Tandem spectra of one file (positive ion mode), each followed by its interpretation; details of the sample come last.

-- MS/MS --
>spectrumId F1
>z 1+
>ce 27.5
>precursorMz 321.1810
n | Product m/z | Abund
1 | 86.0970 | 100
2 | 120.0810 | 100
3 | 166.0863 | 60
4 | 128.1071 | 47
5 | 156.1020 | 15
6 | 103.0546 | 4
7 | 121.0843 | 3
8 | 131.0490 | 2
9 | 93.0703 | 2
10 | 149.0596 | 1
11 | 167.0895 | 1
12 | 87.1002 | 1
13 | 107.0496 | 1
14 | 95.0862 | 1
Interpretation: C17H25N2O4+; most likely C17H24N2O4 as [M+H]+. No structure assigned.
Assigned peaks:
  m/z 86.0970 C5H12N+
  m/z 120.0810 C8H10N+
  m/z 128.1071 C7H14NO+ (loss of C10H11NO3)
  m/z 156.1020 C8H14NO2+ (loss of C9H11NO2)
  m/z 166.0863 C9H12NO2+ (loss of C8H13NO2)
Ranked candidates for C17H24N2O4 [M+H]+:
  CC(=O)NC(CC(C)C)C(=O)NC(Cc1ccccc1)C(=O)O, p=20%
  CCC(C)C(NC(C)=O)C(=O)NC(Cc1ccccc1)C(=O)O (in silico), p=16%
  not listed, p=64%

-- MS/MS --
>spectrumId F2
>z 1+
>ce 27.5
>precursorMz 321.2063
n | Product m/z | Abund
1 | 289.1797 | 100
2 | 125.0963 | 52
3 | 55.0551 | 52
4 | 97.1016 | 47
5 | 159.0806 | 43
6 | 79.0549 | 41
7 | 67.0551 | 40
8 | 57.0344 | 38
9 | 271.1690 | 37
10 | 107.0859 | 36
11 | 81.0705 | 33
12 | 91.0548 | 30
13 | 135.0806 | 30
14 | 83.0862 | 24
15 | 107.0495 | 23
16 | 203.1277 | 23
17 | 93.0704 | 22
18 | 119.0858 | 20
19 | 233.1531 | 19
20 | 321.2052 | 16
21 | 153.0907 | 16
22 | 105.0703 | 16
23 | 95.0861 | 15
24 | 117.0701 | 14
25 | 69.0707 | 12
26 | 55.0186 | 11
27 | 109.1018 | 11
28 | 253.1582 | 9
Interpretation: C19H29O4+; most likely C19H28O4 as [M+H]+. No structure assigned.
Assigned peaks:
  m/z 55.0186 C3H3O+
  m/z 55.0551 C4H7+
  m/z 57.0344 C3H5O+
  m/z 67.0551 C5H7+
  m/z 69.0707 C5H9+
  m/z 79.0549 C6H7+
  m/z 81.0705 C6H9+
  m/z 83.0862 C6H11+
  m/z 91.0548 C7H7+
  m/z 93.0704 C7H9+
  m/z 95.0861 C7H11+
  m/z 97.1016 C7H13+
  m/z 105.0703 C8H9+
  m/z 107.0495 C7H7O+
  m/z 107.0859 C8H11+
  m/z 109.1018 C8H13+
  m/z 117.0701 C9H9+
  m/z 119.0858 C9H11+
  m/z 125.0963 C8H13O+ (loss of C11H16O3)
  m/z 135.0806 C9H11O+ (loss of C10H18O3)
  m/z 153.0907 C9H13O2+ (loss of C10H16O2)
  m/z 159.0806 C11H11O+ (loss of C8H18O3)
  m/z 203.1277 C10H19O4+ (loss of C9H10)
  m/z 233.1531 C15H21O2+ (loss of C4H8O2)
  m/z 253.1582 C18H21O+ (loss of CH8O3)
  m/z 271.1690 C18H23O2+ (loss of CH6O2)
  m/z 289.1797 C18H25O3+ (loss of CH4O)
  m/z 321.2052 C19H29O4+ (precursor)

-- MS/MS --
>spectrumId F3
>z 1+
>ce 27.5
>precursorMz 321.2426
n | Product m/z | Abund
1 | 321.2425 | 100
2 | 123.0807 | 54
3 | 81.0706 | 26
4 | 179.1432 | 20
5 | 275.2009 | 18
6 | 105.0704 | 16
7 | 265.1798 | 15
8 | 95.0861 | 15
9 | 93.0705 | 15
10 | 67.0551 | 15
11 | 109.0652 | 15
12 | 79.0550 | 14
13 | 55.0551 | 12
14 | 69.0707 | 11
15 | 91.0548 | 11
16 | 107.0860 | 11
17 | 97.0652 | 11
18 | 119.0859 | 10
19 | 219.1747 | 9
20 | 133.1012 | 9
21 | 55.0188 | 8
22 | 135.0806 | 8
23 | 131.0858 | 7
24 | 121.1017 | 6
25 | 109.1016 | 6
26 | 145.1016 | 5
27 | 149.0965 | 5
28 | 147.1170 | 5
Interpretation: Ion formula C20H33O3+; adduct and structure open.
Assigned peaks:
  m/z 55.0188 C3H3O+
  m/z 55.0551 C4H7+
  m/z 67.0551 C5H7+
  m/z 69.0707 C5H9+
  m/z 79.0550 C6H7+
  m/z 81.0706 C6H9+
  m/z 91.0548 C7H7+
  m/z 93.0705 C7H9+
  m/z 95.0861 C7H11+
  m/z 97.0652 C6H9O+
  m/z 105.0704 C8H9+
  m/z 107.0860 C8H11+
  m/z 109.0652 C7H9O+
  m/z 109.1016 C8H13+
  m/z 119.0859 C9H11+
  m/z 121.1017 C9H13+
  m/z 123.0807 C8H11O+ (loss of C12H22O2)
  m/z 131.0858 C10H11+ (loss of C10H22O3)
  m/z 133.1012 C10H13+ (loss of C10H20O3)
  m/z 135.0806 C9H11O+ (loss of C11H22O2)
  m/z 145.1016 C11H13+ (loss of C9H20O3)
  m/z 147.1170 C11H15+ (loss of C9H18O3)
  m/z 149.0965 C10H13O+ (loss of C10H20O2)
  m/z 179.1432 C12H19O+ (loss of C8H14O2)
  m/z 219.1747 C15H23O+ (loss of C5H10O2)
  m/z 265.1798 C16H25O3+ (loss of C4H8)
  m/z 275.2009 C18H27O2+ (loss of C2H6O)
  m/z 321.2425 C20H33O3+ (precursor)

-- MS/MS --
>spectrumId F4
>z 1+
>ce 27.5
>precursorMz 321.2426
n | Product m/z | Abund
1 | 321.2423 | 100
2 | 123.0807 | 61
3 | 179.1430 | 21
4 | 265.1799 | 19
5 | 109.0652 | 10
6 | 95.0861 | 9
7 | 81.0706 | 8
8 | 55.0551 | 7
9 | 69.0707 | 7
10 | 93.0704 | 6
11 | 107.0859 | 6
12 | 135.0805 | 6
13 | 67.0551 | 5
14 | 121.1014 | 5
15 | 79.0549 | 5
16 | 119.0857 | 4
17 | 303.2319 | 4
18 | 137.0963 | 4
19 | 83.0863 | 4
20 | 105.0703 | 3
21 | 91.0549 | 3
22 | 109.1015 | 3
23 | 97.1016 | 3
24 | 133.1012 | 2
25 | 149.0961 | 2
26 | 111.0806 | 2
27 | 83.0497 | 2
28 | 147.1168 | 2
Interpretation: Ion formula C20H33O3+; adduct and structure open.
Assigned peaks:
  m/z 55.0551 C4H7+
  m/z 67.0551 C5H7+
  m/z 69.0707 C5H9+
  m/z 79.0549 C6H7+
  m/z 81.0706 C6H9+
  m/z 83.0863 C6H11+
  m/z 91.0549 C7H7+
  m/z 93.0704 C7H9+
  m/z 95.0861 C7H11+
  m/z 97.1016 C7H13+
  m/z 105.0703 C8H9+
  m/z 107.0859 C8H11+
  m/z 109.0652 C7H9O+
  m/z 109.1015 C8H13+
  m/z 119.0857 C9H11+
  m/z 121.1014 C9H13+
  m/z 123.0807 C8H11O+ (loss of C12H22O2)
  m/z 135.0805 C9H11O+ (loss of C11H22O2)
  m/z 137.0963 C9H13O+ (loss of C11H20O2)
  m/z 179.1430 C12H19O+ (loss of C8H14O2)
  m/z 265.1799 C16H25O3+ (loss of C4H8)
  m/z 303.2319 C20H31O2+ (loss of H2O)
  m/z 321.2423 C20H33O3+ (precursor)

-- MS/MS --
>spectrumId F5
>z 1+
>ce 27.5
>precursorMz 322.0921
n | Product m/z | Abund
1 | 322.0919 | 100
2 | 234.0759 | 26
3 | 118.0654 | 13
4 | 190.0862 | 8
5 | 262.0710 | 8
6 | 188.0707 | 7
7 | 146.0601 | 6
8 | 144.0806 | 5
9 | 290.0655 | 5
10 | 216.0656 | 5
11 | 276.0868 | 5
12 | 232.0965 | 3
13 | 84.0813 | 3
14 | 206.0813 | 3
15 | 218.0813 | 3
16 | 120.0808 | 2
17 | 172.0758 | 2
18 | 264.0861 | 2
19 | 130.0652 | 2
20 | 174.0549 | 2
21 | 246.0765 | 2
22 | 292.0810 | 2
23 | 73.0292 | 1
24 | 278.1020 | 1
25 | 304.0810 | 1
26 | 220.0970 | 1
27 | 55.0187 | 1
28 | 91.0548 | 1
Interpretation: Ion formula C15H16NO7+; adduct and structure open.
Assigned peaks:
  m/z 55.0187 C3H3O+
  m/z 73.0292 C3H5O2+
  m/z 84.0813 C5H10N+
  m/z 91.0548 C7H7+
  m/z 118.0654 C8H8N+
  m/z 120.0808 C8H10N+
  m/z 130.0652 C9H8N+ (loss of C6H8O7)
  m/z 144.0806 C10H10N+ (loss of C5H6O7)
  m/z 146.0601 C9H8NO+ (loss of C6H8O6)
  m/z 172.0758 C11H10NO+ (loss of C4H6O6)
  m/z 174.0549 C10H8NO2+ (loss of C5H8O5)
  m/z 188.0707 C11H10NO2+ (loss of C4H6O5)
  m/z 190.0862 C11H12NO2+ (loss of C4H4O5)
  m/z 206.0813 C11H12NO3+ (loss of C4H4O4)
  m/z 216.0656 C12H10NO3+ (loss of C3H6O4)
  m/z 218.0813 C12H12NO3+ (loss of C3H4O4)
  m/z 220.0970 C12H14NO3+ (loss of C3H2O4)
  m/z 232.0965 C13H14NO3+ (loss of C2H2O4)
  m/z 234.0759 C12H12NO4+ (loss of C3H4O3)
  m/z 246.0765 C13H12NO4+ (loss of C2H4O3)
  m/z 262.0710 C13H12NO5+ (loss of C2H4O2)
  m/z 276.0868 C14H14NO5+ (loss of CH2O2)
  m/z 278.1020 C14H16NO5+ (loss of CO2)
  m/z 322.0919 C15H16NO7+ (precursor)

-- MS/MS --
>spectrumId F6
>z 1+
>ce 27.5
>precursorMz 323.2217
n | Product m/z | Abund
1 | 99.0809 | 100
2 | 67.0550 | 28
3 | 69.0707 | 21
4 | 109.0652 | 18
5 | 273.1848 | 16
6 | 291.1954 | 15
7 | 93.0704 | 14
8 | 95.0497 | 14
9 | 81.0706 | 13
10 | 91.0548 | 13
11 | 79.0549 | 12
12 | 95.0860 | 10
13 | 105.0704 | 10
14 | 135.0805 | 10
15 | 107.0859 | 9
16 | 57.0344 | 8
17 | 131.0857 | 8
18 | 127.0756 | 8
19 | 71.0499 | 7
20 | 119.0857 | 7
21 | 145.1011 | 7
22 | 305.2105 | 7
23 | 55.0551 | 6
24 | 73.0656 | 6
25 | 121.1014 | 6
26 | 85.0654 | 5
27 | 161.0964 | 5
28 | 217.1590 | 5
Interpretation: Ion formula C19H31O4+; adduct and structure open.
Assigned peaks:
  m/z 55.0551 C4H7+
  m/z 57.0344 C3H5O+
  m/z 67.0550 C5H7+
  m/z 69.0707 C5H9+
  m/z 71.0499 C4H7O+
  m/z 73.0656 C4H9O+
  m/z 79.0549 C6H7+
  m/z 81.0706 C6H9+
  m/z 85.0654 C5H9O+
  m/z 91.0548 C7H7+
  m/z 93.0704 C7H9+
  m/z 95.0497 C6H7O+
  m/z 95.0860 C7H11+
  m/z 99.0809 C6H11O+
  m/z 105.0704 C8H9+
  m/z 107.0859 C8H11+
  m/z 109.0652 C7H9O+
  m/z 119.0857 C9H11+
  m/z 121.1014 C9H13+
  m/z 127.0756 C7H11O2+ (loss of C12H20O2)
  m/z 131.0857 C10H11+ (loss of C9H20O4)
  m/z 135.0805 C9H11O+ (loss of C10H20O3)
  m/z 145.1011 C11H13+ (loss of C8H18O4)
  m/z 161.0964 C11H13O+ (loss of C8H18O3)
  m/z 217.1590 C15H21O+ (loss of C4H10O3)
  m/z 273.1848 C18H25O2+ (loss of CH6O2)
  m/z 291.1954 C18H27O3+ (loss of CH4O)

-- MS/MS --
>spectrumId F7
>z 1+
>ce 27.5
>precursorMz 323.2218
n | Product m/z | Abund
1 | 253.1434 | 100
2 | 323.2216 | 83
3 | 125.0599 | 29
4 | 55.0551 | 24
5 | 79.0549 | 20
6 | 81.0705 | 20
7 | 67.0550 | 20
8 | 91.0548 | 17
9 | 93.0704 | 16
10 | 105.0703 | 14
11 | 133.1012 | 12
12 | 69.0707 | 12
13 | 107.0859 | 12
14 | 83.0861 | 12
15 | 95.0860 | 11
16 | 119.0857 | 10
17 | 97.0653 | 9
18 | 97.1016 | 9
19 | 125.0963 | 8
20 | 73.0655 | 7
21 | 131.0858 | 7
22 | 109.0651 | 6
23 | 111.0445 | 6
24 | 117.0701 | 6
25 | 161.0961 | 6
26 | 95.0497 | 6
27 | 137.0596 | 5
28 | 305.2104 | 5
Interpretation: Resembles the [M+H-H2O]+ spectrum of FA 18:3;O2 (m/z 293.2111); the precursor differs by +CH2O. That gives C19H31O4+. The link is tentative.
Assigned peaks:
  m/z 55.0551 C4H7+
  m/z 67.0550 C5H7+
  m/z 69.0707 C5H9+
  m/z 79.0549 C6H7+
  m/z 81.0705 C6H9+
  m/z 83.0861 C6H11+
  m/z 91.0548 C7H7+
  m/z 93.0704 C7H9+
  m/z 95.0497 C6H7O+
  m/z 95.0860 C7H11+
  m/z 97.0653 C6H9O+
  m/z 97.1016 C7H13+
  m/z 105.0703 C8H9+
  m/z 107.0859 C8H11+
  m/z 109.0651 C7H9O+
  m/z 111.0445 C6H7O2+
  m/z 117.0701 C9H9+
  m/z 119.0857 C9H11+
  m/z 125.0599 C7H9O2+ (loss of C12H22O2)
  m/z 125.0963 C8H13O+ (loss of C11H18O3)
  m/z 131.0858 C10H11+ (loss of C9H20O4)
  m/z 133.1012 C10H13+ (loss of C9H18O4)
  m/z 137.0596 C8H9O2+ (loss of C11H22O2)
  m/z 161.0961 C11H13O+ (loss of C8H18O3)
  m/z 253.1434 C14H21O4+ (loss of C5H10)
  m/z 323.2216 C19H31O4+ (precursor)

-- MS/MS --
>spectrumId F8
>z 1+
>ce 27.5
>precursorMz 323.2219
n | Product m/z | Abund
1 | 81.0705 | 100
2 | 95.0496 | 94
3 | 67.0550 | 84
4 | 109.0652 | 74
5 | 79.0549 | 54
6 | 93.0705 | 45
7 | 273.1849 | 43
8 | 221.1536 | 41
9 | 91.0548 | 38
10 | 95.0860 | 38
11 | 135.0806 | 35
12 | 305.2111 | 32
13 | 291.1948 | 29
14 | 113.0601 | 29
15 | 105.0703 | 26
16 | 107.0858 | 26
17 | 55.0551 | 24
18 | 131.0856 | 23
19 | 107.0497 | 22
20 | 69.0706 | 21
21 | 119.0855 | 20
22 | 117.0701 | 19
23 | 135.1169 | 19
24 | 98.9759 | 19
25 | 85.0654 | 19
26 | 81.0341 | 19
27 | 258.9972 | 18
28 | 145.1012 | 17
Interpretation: Ion formula C19H31O4+; adduct and structure open.
Assigned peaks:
  m/z 55.0551 C4H7+
  m/z 67.0550 C5H7+
  m/z 69.0706 C5H9+
  m/z 79.0549 C6H7+
  m/z 81.0341 C5H5O+
  m/z 81.0705 C6H9+
  m/z 85.0654 C5H9O+
  m/z 91.0548 C7H7+
  m/z 93.0705 C7H9+
  m/z 95.0496 C6H7O+
  m/z 95.0860 C7H11+
  m/z 105.0703 C8H9+
  m/z 107.0497 C7H7O+
  m/z 107.0858 C8H11+
  m/z 109.0652 C7H9O+
  m/z 113.0601 C6H9O2+
  m/z 117.0701 C9H9+
  m/z 119.0855 C9H11+
  m/z 131.0856 C10H11+ (loss of C9H20O4)
  m/z 135.0806 C9H11O+ (loss of C10H20O3)
  m/z 135.1169 C10H15+ (loss of C9H16O4)
  m/z 145.1012 C11H13+ (loss of C8H18O4)
  m/z 221.1536 C14H21O2+ (loss of C5H10O2)
  m/z 273.1849 C18H25O2+ (loss of CH6O2)
  m/z 305.2111 C19H29O3+ (loss of H2O)

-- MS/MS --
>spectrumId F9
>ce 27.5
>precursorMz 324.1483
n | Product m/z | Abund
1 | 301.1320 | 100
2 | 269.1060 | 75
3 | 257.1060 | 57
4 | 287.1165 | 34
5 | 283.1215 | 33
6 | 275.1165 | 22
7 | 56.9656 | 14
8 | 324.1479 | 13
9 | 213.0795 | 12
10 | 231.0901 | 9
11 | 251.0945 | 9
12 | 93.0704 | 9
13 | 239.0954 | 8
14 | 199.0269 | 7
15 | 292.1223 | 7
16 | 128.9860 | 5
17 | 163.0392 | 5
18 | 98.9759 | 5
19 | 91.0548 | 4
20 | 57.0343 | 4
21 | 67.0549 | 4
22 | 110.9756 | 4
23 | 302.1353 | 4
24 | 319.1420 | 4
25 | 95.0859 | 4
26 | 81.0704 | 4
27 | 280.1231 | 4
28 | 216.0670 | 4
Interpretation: Not annotated.

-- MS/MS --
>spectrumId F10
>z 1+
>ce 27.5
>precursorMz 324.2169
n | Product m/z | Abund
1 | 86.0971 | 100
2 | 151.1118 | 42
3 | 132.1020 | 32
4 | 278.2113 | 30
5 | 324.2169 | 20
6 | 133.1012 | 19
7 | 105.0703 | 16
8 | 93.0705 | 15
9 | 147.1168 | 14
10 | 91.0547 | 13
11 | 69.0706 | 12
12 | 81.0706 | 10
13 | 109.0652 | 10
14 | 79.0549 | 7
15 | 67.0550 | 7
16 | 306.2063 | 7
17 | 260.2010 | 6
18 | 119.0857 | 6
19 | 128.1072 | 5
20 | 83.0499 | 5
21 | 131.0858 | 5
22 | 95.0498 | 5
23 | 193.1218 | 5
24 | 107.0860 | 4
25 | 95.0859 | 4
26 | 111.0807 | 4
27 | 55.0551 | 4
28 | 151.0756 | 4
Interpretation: Putatively JA-L-Ile (C18H29NO4, [M+H]+): CCC=CCC1C(=O)CCC1CC(=O)NC(C(=O)O)C(C)CC No standard was run, so an isomer is possible.
Assigned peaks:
  m/z 55.0551 C4H7+
  m/z 67.0550 C5H7+
  m/z 69.0706 C5H9+
  m/z 79.0549 C6H7+
  m/z 81.0706 C6H9+
  m/z 83.0499 C5H7O+
  m/z 86.0971 C5H12N+
  m/z 91.0547 C7H7+
  m/z 93.0705 C7H9+
  m/z 95.0498 C6H7O+
  m/z 95.0859 C7H11+
  m/z 105.0703 C8H9+
  m/z 107.0860 C8H11+
  m/z 109.0652 C7H9O+
  m/z 111.0807 C7H11O+
  m/z 119.0857 C9H11+
  m/z 128.1072 C7H14NO+ (loss of C11H16O3)
  m/z 131.0858 C10H11+ (loss of C8H19NO4)
  m/z 132.1020 C6H14NO2+ (loss of C12H16O2)
  m/z 133.1012 C10H13+ (loss of C8H17NO4)
  m/z 147.1168 C11H15+ (loss of C7H15NO4)
  m/z 151.1118 C10H15O+ (loss of C8H15NO3)
  m/z 193.1218 C12H17O2+ (loss of C6H13NO2)
  m/z 260.2010 C17H26NO+ (loss of CH2O2 + H2O)
  m/z 278.2113 C17H28NO2+ (loss of CH2O2)
  m/z 306.2063 C18H28NO3+ (loss of H2O)
  m/z 324.2169 C18H30NO4+ (precursor)

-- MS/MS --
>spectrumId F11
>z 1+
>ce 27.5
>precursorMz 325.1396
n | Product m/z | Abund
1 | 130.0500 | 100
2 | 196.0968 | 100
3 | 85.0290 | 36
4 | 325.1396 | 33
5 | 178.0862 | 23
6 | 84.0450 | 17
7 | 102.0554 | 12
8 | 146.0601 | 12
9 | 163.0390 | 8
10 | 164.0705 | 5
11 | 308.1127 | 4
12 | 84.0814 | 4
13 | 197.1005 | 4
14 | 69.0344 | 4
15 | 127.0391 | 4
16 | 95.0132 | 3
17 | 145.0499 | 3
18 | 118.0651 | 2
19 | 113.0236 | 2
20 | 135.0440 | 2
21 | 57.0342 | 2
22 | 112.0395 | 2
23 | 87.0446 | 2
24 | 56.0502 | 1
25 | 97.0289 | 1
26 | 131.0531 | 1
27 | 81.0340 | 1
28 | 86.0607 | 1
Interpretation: C15H21N2O6+; most likely C15H20N2O6 as [M+H]+. No structure assigned. Class: Carboxylic acids and derivatives.
Assigned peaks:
  m/z 84.0450 C4H6NO+
  m/z 85.0290 C4H5O2+
  m/z 102.0554 C4H8NO2+
  m/z 130.0500 C5H8NO3+ (loss of C10H13NO3)
  m/z 146.0601 C9H8NO+ (loss of C6H13NO5)
  m/z 163.0390 C9H7O3+ (loss of C6H14N2O3)
  m/z 164.0705 C9H10NO2+ (loss of C6H11NO4)
  m/z 178.0862 C10H12NO2+ (loss of C5H9NO4)
  m/z 196.0968 C10H14NO3+ (loss of C5H7NO3)
  m/z 308.1127 C15H18NO6+ (loss of NH3)
  m/z 325.1396 C15H21N2O6+ (precursor)
Ranked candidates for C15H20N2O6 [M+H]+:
  NC(CCC(=O)NC(CCc1ccc(O)cc1)C(=O)O)C(=O)O, p=19%
  NC(Cc1ccccc1)C(O)C(=O)NC(CCC(=O)O)C(=O)O, p=3%
  COc1ccc(CC(NC(=O)CCC(N)C(=O)O)C(=O)O)cc1 (in silico), p=3%
  not listed, p=75%

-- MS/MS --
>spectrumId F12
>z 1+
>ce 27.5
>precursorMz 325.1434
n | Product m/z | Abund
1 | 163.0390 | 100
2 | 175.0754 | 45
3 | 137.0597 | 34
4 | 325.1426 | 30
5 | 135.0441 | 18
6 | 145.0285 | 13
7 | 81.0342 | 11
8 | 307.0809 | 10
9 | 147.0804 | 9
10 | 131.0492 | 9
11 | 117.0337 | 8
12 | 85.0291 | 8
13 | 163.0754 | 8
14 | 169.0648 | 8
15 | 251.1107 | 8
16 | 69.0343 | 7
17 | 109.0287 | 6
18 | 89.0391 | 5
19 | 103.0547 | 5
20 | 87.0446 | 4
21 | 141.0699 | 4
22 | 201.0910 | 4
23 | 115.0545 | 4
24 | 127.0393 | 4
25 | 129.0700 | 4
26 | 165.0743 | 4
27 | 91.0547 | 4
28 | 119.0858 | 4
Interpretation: Ion formula C20H21O4+; adduct and structure open.
Assigned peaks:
  m/z 69.0343 C4H5O+
  m/z 81.0342 C5H5O+
  m/z 85.0291 C4H5O2+
  m/z 87.0446 C4H7O2+
  m/z 89.0391 C7H5+
  m/z 103.0547 C8H7+
  m/z 109.0287 C6H5O2+
  m/z 115.0545 C9H7+
  m/z 117.0337 C8H5O+
  m/z 127.0393 C6H7O3+ (loss of C14H14O)
  m/z 129.0700 C10H9+ (loss of C10H12O4)
  m/z 131.0492 C9H7O+ (loss of C11H14O3)
  m/z 135.0441 C8H7O2+ (loss of C12H14O2)
  m/z 137.0597 C8H9O2+ (loss of C12H12O2)
  m/z 141.0699 C11H9+ (loss of C9H12O4)
  m/z 145.0285 C9H5O2+ (loss of C11H16O2)
  m/z 147.0804 C10H11O+ (loss of C10H10O3)
  m/z 163.0390 C9H7O3+ (loss of C11H14O)
  m/z 163.0754 C10H11O2+ (loss of C10H10O2)
  m/z 169.0648 C12H9O+ (loss of C8H12O3)
  m/z 175.0754 C11H11O2+ (loss of C9H10O2)
  m/z 201.0910 C13H13O2+ (loss of C7H8O2)
  m/z 325.1426 C20H21O4+ (precursor)
Ranked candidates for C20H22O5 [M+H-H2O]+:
  COc1cc(C=CCOCC=Cc2ccc(O)c(OC)c2)ccc1O, p=16%
  not listed, p=84%

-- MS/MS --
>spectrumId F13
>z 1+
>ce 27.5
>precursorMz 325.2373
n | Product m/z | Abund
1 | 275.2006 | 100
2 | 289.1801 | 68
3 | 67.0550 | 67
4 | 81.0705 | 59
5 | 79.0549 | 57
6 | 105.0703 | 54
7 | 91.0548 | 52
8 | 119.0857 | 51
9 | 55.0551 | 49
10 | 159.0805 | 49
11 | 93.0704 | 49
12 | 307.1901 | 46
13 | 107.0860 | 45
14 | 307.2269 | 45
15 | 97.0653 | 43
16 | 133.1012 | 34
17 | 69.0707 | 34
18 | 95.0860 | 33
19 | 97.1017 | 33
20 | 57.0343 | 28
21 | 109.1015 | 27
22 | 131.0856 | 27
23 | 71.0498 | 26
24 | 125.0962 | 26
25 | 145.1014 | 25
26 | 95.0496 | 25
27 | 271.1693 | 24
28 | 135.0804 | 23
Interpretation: Ion formula C19H33O4+; adduct and structure open.
Assigned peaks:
  m/z 55.0551 C4H7+
  m/z 57.0343 C3H5O+
  m/z 67.0550 C5H7+
  m/z 69.0707 C5H9+
  m/z 71.0498 C4H7O+
  m/z 79.0549 C6H7+
  m/z 81.0705 C6H9+
  m/z 91.0548 C7H7+
  m/z 93.0704 C7H9+
  m/z 95.0496 C6H7O+
  m/z 95.0860 C7H11+
  m/z 97.0653 C6H9O+
  m/z 97.1017 C7H13+
  m/z 105.0703 C8H9+
  m/z 107.0860 C8H11+
  m/z 109.1015 C8H13+
  m/z 119.0857 C9H11+
  m/z 125.0962 C8H13O+
  m/z 131.0856 C10H11+ (loss of C9H22O4)
  m/z 133.1012 C10H13+ (loss of C9H20O4)
  m/z 135.0804 C9H11O+ (loss of C10H22O3)
  m/z 145.1014 C11H13+ (loss of C8H20O4)
  m/z 159.0805 C11H11O+ (loss of C8H22O3)
  m/z 275.2006 C18H27O2+ (loss of CH6O2)
  m/z 307.2269 C19H31O3+ (loss of H2O)

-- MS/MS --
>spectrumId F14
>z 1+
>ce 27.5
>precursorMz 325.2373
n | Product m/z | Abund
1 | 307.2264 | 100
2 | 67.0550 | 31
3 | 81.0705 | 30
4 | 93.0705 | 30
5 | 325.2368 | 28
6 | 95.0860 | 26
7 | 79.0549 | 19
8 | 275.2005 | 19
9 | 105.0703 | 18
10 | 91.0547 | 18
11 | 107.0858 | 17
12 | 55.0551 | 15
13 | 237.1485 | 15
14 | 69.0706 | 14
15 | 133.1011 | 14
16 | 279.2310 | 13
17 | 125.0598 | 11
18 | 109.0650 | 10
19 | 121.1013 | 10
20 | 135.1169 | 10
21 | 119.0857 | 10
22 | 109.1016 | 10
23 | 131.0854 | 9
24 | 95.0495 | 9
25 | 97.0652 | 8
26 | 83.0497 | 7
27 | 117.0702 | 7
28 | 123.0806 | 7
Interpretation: Ion formula C19H33O4+; adduct and structure open.
Assigned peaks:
  m/z 55.0551 C4H7+
  m/z 67.0550 C5H7+
  m/z 69.0706 C5H9+
  m/z 79.0549 C6H7+
  m/z 81.0705 C6H9+
  m/z 83.0497 C5H7O+
  m/z 91.0547 C7H7+
  m/z 93.0705 C7H9+
  m/z 95.0495 C6H7O+
  m/z 95.0860 C7H11+
  m/z 97.0652 C6H9O+
  m/z 105.0703 C8H9+
  m/z 107.0858 C8H11+
  m/z 109.0650 C7H9O+
  m/z 109.1016 C8H13+
  m/z 117.0702 C9H9+
  m/z 119.0857 C9H11+
  m/z 121.1013 C9H13+
  m/z 123.0806 C8H11O+
  m/z 125.0598 C7H9O2+
  m/z 131.0854 C10H11+ (loss of C9H22O4)
  m/z 133.1011 C10H13+ (loss of C9H20O4)
  m/z 135.1169 C10H15+ (loss of C9H18O4)
  m/z 237.1485 C14H21O3+ (loss of C5H12O)
  m/z 275.2005 C18H27O2+ (loss of CH6O2)
  m/z 307.2264 C19H31O3+ (loss of H2O)
  m/z 325.2368 C19H33O4+ (precursor)

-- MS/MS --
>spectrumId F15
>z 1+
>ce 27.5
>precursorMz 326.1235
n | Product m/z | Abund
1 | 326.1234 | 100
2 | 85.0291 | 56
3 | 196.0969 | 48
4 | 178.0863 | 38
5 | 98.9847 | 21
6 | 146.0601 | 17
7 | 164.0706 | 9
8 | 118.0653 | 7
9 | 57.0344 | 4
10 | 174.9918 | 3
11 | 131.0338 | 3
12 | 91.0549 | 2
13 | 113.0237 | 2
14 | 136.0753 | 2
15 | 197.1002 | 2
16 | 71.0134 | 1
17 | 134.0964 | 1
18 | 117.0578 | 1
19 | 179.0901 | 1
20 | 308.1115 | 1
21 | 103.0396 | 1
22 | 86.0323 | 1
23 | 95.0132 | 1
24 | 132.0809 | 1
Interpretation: Ion formula C15H20NO7+; adduct and structure open.
Assigned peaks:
  m/z 57.0344 C3H5O+
  m/z 85.0291 C4H5O2+
  m/z 118.0653 C8H8N+
  m/z 131.0338 C5H7O4+ (loss of C10H13NO3)
  m/z 146.0601 C9H8NO+ (loss of C6H12O6)
  m/z 164.0706 C9H10NO2+ (loss of C6H10O5)
  m/z 178.0863 C10H12NO2+ (loss of C5H8O5)
  m/z 196.0969 C10H14NO3+ (loss of C5H6O4)
  m/z 326.1234 C15H20NO7+ (precursor)

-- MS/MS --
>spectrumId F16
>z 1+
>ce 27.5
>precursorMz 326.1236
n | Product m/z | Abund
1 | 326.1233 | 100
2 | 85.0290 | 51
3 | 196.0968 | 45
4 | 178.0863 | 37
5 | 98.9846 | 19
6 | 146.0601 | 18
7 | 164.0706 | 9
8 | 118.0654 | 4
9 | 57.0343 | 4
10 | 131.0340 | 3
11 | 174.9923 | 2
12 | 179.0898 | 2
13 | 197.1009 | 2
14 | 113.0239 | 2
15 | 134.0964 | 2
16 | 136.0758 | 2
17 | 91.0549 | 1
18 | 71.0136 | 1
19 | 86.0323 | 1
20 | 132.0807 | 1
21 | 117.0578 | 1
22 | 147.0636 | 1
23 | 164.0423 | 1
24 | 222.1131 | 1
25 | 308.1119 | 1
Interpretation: Ion formula C15H20NO7+; adduct and structure open.
Assigned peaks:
  m/z 57.0343 C3H5O+
  m/z 85.0290 C4H5O2+
  m/z 118.0654 C8H8N+
  m/z 131.0340 C5H7O4+ (loss of C10H13NO3)
  m/z 146.0601 C9H8NO+ (loss of C6H12O6)
  m/z 164.0706 C9H10NO2+ (loss of C6H10O5)
  m/z 178.0863 C10H12NO2+ (loss of C5H8O5)
  m/z 196.0968 C10H14NO3+ (loss of C5H6O4)
  m/z 326.1233 C15H20NO7+ (precursor)

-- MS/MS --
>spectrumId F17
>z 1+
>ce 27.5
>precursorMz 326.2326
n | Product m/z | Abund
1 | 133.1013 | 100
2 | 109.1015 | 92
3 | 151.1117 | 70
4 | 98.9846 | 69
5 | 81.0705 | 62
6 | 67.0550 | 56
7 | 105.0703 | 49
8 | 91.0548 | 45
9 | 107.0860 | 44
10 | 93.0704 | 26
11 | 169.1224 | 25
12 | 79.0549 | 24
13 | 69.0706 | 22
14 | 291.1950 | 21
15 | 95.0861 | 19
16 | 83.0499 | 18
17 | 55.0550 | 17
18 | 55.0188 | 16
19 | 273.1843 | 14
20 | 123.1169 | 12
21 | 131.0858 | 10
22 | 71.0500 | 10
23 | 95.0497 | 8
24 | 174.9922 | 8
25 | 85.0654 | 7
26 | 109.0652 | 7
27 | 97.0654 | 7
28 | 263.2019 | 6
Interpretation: C18H32NO4+; most likely C18H28O4 as [M+NH4]+. No structure assigned.
Assigned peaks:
  m/z 55.0188 C3H3O+
  m/z 55.0550 C4H7+
  m/z 67.0550 C5H7+
  m/z 69.0706 C5H9+
  m/z 71.0500 C4H7O+
  m/z 79.0549 C6H7+
  m/z 81.0705 C6H9+
  m/z 83.0499 C5H7O+
  m/z 85.0654 C5H9O+
  m/z 91.0548 C7H7+
  m/z 93.0704 C7H9+
  m/z 95.0497 C6H7O+
  m/z 95.0861 C7H11+
  m/z 97.0654 C6H9O+
  m/z 105.0703 C8H9+
  m/z 107.0860 C8H11+
  m/z 109.0652 C7H9O+
  m/z 109.1015 C8H13+
  m/z 123.1169 C9H15+
  m/z 131.0858 C10H11+ (loss of C8H21NO4)
  m/z 133.1013 C10H13+ (loss of C8H19NO4)
  m/z 151.1117 C10H15O+ (loss of C8H17NO3)
  m/z 169.1224 C10H17O2+ (loss of C8H15NO2)
  m/z 263.2019 C17H27O2+ (loss of CH5NO2)

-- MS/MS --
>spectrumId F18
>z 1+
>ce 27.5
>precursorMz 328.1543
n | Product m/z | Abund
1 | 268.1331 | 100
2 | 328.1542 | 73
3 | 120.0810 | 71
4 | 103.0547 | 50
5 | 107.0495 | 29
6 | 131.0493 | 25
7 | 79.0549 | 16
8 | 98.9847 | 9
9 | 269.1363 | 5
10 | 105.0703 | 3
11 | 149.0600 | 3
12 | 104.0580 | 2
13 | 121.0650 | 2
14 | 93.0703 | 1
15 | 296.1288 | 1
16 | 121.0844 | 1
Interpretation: C19H22NO4+; most likely C19H21NO4 as [M+H]+. No structure assigned.
Assigned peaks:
  m/z 79.0549 C6H7+
  m/z 103.0547 C8H7+
  m/z 107.0495 C7H7O+
  m/z 120.0810 C8H10N+
  m/z 131.0493 C9H7O+ (loss of C10H15NO3)
  m/z 268.1331 C17H18NO2+ (loss of C2H4O2)
  m/z 328.1542 C19H22NO4+ (precursor)

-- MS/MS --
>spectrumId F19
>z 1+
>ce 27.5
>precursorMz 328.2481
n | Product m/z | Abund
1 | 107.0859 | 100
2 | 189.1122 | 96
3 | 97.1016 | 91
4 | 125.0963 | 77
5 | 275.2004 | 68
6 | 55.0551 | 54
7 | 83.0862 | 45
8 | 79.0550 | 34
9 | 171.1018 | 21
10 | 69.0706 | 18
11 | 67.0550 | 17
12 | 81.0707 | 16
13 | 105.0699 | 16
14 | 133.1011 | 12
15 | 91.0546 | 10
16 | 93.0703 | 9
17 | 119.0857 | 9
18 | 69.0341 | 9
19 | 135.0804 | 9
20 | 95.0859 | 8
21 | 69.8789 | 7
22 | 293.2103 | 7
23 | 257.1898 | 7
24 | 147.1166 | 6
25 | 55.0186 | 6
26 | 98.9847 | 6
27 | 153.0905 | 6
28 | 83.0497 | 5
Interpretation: C18H34NO4+; most likely C18H30O4 as [M+NH4]+. No structure assigned.
Assigned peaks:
  m/z 55.0186 C3H3O+
  m/z 55.0551 C4H7+
  m/z 67.0550 C5H7+
  m/z 69.0341 C4H5O+
  m/z 69.0706 C5H9+
  m/z 79.0550 C6H7+
  m/z 81.0707 C6H9+
  m/z 83.0497 C5H7O+
  m/z 83.0862 C6H11+
  m/z 91.0546 C7H7+
  m/z 93.0703 C7H9+
  m/z 95.0859 C7H11+
  m/z 97.1016 C7H13+
  m/z 105.0699 C8H9+
  m/z 107.0859 C8H11+
  m/z 119.0857 C9H11+
  m/z 125.0963 C8H13O+
  m/z 133.1011 C10H13+ (loss of C8H21NO4)
  m/z 135.0804 C9H11O+ (loss of C9H23NO3)
  m/z 147.1166 C11H15+ (loss of C7H19NO4)
  m/z 153.0905 C9H13O2+ (loss of C9H21NO2)
  m/z 171.1018 C9H15O3+ (loss of C9H19NO)
  m/z 189.1122 C9H17O4+ (loss of C9H17N)
  m/z 257.1898 C18H25O+ (loss of H9NO3)
  m/z 275.2004 C18H27O2+ (loss of 2 H2O + NH3)

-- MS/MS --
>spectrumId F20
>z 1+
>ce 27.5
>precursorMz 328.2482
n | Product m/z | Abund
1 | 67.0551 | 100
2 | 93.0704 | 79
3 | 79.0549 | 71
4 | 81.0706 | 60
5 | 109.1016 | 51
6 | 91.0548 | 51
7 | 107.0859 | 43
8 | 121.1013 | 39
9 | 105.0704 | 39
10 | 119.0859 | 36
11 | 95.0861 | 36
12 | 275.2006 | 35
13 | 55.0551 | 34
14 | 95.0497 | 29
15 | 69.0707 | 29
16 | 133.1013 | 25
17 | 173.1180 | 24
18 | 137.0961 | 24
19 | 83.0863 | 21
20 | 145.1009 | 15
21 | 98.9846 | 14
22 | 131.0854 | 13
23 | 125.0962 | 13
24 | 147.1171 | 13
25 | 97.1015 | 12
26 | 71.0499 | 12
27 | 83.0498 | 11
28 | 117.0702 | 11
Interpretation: C18H34NO4+; most likely C18H30O4 as [M+NH4]+. No structure assigned.
Assigned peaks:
  m/z 55.0551 C4H7+
  m/z 67.0551 C5H7+
  m/z 69.0707 C5H9+
  m/z 71.0499 C4H7O+
  m/z 79.0549 C6H7+
  m/z 81.0706 C6H9+
  m/z 83.0498 C5H7O+
  m/z 83.0863 C6H11+
  m/z 91.0548 C7H7+
  m/z 93.0704 C7H9+
  m/z 95.0497 C6H7O+
  m/z 95.0861 C7H11+
  m/z 97.1015 C7H13+
  m/z 105.0704 C8H9+
  m/z 107.0859 C8H11+
  m/z 109.1016 C8H13+
  m/z 117.0702 C9H9+
  m/z 119.0859 C9H11+
  m/z 121.1013 C9H13+
  m/z 125.0962 C8H13O+
  m/z 131.0854 C10H11+ (loss of C8H23NO4)
  m/z 133.1013 C10H13+ (loss of C8H21NO4)
  m/z 137.0961 C9H13O+ (loss of C9H21NO3)
  m/z 145.1009 C11H13+ (loss of C7H21NO4)
  m/z 147.1171 C11H15+ (loss of C7H19NO4)
  m/z 173.1180 C9H17O3+ (loss of C9H17NO)
  m/z 275.2006 C18H27O2+ (loss of 2 H2O + NH3)

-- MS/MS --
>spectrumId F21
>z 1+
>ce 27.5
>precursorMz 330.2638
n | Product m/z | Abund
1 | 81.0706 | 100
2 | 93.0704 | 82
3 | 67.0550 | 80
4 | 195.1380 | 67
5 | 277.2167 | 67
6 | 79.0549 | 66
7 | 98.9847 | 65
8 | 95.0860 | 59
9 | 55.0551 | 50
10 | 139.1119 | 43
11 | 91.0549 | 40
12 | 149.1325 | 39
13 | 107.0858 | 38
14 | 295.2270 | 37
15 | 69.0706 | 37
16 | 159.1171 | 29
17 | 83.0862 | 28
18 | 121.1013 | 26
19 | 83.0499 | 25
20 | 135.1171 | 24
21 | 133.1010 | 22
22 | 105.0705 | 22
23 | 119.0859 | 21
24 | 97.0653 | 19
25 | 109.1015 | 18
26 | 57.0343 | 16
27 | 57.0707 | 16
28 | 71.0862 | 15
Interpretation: C18H36NO4+; most likely C18H32O4 as [M+NH4]+. No structure assigned.
Assigned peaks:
  m/z 55.0551 C4H7+
  m/z 57.0343 C3H5O+
  m/z 57.0707 C4H9+
  m/z 67.0550 C5H7+
  m/z 69.0706 C5H9+
  m/z 71.0862 C5H11+
  m/z 79.0549 C6H7+
  m/z 81.0706 C6H9+
  m/z 83.0499 C5H7O+
  m/z 83.0862 C6H11+
  m/z 91.0549 C7H7+
  m/z 93.0704 C7H9+
  m/z 95.0860 C7H11+
  m/z 97.0653 C6H9O+
  m/z 105.0705 C8H9+
  m/z 107.0858 C8H11+
  m/z 109.1015 C8H13+
  m/z 119.0859 C9H11+
  m/z 121.1013 C9H13+
  m/z 133.1010 C10H13+ (loss of C8H23NO4)
  m/z 135.1171 C10H15+ (loss of C8H21NO4)
  m/z 139.1119 C9H15O+ (loss of C9H21NO3)
  m/z 149.1325 C11H17+ (loss of C7H19NO4)
  m/z 159.1171 C12H15+ (loss of C6H21NO4)
  m/z 277.2167 C18H29O2+ (loss of 2 H2O + NH3)
  m/z 295.2270 C18H31O3+ (loss of H2O + NH3)

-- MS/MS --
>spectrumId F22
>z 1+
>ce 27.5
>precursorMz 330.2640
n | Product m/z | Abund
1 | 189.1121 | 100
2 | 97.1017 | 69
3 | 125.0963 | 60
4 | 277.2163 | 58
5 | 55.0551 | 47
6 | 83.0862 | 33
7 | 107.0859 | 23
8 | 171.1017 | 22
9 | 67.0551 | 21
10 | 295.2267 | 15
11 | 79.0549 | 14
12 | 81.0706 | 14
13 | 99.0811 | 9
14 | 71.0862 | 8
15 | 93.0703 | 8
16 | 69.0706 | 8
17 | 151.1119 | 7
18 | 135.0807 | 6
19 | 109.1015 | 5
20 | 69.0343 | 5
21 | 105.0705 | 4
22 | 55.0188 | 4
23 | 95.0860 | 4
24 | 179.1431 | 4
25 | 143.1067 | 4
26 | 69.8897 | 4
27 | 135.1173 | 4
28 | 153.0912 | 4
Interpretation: C18H36NO4+; most likely C18H32O4 as [M+NH4]+. No structure assigned.
Assigned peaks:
  m/z 55.0188 C3H3O+
  m/z 55.0551 C4H7+
  m/z 67.0551 C5H7+
  m/z 69.0343 C4H5O+
  m/z 69.0706 C5H9+
  m/z 71.0862 C5H11+
  m/z 79.0549 C6H7+
  m/z 81.0706 C6H9+
  m/z 83.0862 C6H11+
  m/z 93.0703 C7H9+
  m/z 95.0860 C7H11+
  m/z 97.1017 C7H13+
  m/z 99.0811 C6H11O+
  m/z 105.0705 C8H9+
  m/z 107.0859 C8H11+
  m/z 109.1015 C8H13+
  m/z 125.0963 C8H13O+
  m/z 135.0807 C9H11O+ (loss of C9H25NO3)
  m/z 143.1067 C8H15O2+ (loss of C10H21NO2)
  m/z 151.1119 C10H15O+ (loss of C8H21NO3)
  m/z 171.1017 C9H15O3+ (loss of C9H21NO)
  m/z 179.1431 C12H19O+ (loss of C6H17NO3)
  m/z 189.1121 C9H17O4+ (loss of C9H19N)
  m/z 277.2163 C18H29O2+ (loss of 2 H2O + NH3)
  m/z 295.2267 C18H31O3+ (loss of H2O + NH3)
